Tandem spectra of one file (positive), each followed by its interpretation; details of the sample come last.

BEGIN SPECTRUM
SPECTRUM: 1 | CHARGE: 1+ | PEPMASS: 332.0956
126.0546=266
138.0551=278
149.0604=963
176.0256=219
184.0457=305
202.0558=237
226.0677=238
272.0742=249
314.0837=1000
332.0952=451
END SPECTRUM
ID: Peaks explained: 314.0837 C11H17NNaO8+, 184.0457 C4H10NO7+, 149.0604 C9H9O2+. C11H19NNaO9+; most likely C11H19NO9 as [M+Na]+. No structure assigned. Estimated probability 0.93. Eluted at 18 s.
Candidates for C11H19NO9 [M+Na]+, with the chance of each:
N-acetylneuraminate, CC(=O)NC1C(O)CC(O)(C(=O)O)OC1C(O)C(O)CO 28%
Aceneuramic acid, CC(=O)NC(C(O)CC(=O)C(=O)O)C(O)C(O)C(O)CO 10%
CC(=O)N(O)C1C(O)CC(O)(C(=O)O)OC1CC(O)CO 8%
CC(=O)NC1CC(O)(C(=O)O)OC(C(O)C(O)CO)C1O 7%
CC(=O)NC(O)(CC(=O)C(=O)O)CC(O)C(O)C(O)CO 6%
other 41%

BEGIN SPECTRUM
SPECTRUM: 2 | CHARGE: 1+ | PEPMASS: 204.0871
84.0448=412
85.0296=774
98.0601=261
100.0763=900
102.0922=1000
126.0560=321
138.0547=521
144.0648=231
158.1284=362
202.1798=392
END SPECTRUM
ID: Fragment formulas: 102.0922 C5H12NO+, 100.0763 C5H10NO+, 85.0296 C4H5O2+. Composition C8H14NO5+; not identified further. Estimated probability 1.00. Eluted at 20 s.
Candidates, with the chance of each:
N-acetylglucosamine, CC(=O)NC1C(O)OC(CO)C(O)C1O as [M+H-H2O]+ 21%
CC(=O)NC1C2OCC(O2)C(O)C1O as [M+H]+ 5%
CC1=NC2C(O1)OC(CO)C(O)C2O as [M+H]+ 4%
other 70%

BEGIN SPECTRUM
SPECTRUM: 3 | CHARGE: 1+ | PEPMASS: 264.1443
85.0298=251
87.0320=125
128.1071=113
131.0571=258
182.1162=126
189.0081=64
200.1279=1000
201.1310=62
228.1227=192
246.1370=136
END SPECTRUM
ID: Main product ions: 228.1227 C11H18NO4+, 200.1279 C10H18NO3+, 85.0298 C4H5O2+. C11H22NO6+; most likely C11H21NO6 as [M+H]+. No structure assigned. Likely class: Carboxylic acids and derivatives. Estimated probability 0.96. Eluted at 27 s.
Candidates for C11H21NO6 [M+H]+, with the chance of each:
CC(C)CC(NCC(=O)C(O)C(O)CO)C(=O)O 19%
CC(C)CC(NCC1(O)OCC(O)C1O)C(=O)O (in silico) 16%
other 65%

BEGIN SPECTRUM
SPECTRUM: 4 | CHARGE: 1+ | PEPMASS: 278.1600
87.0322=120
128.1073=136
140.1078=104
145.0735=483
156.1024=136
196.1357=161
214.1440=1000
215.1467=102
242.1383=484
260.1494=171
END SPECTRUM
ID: Fragment formulas: 260.1494 C12H22NO5+, 242.1383 C12H20NO4+, 214.1440 C11H20NO3+, 196.1357 C11H18NO2+, 156.1024 C8H14NO2+, 128.1073 C7H14NO+. C12H24NO6+; most likely C12H23NO6 as [M+H]+. No structure assigned. Estimated probability 0.97. Eluted at 29 s.

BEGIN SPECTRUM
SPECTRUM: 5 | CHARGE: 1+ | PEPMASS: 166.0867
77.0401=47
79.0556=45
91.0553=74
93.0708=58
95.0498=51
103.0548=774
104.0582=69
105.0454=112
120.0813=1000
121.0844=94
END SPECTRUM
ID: Fragments: 120.0813 C8H10N+, 103.0548 C8H7+. Phenylalanine, NC(Cc1ccccc1)C(=O)O; C9H11NO2, [M+H]+. No standard was run. Likely class: Carboxylic acids and derivatives. Estimated probability 0.94. Eluted at 30 s.
Candidates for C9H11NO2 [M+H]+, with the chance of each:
Phenylalanine, NC(Cc1ccccc1)C(=O)O 94%
other 6%

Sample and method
Source: Homo sapiens
Mass spectrometer: maXis
Preparation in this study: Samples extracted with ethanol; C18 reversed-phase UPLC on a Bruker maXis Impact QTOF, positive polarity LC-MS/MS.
Material: feces
Clinical group: healthy late preterm infant
Method: C18 RP-UPLC maXis Impact positive mode
Keywords: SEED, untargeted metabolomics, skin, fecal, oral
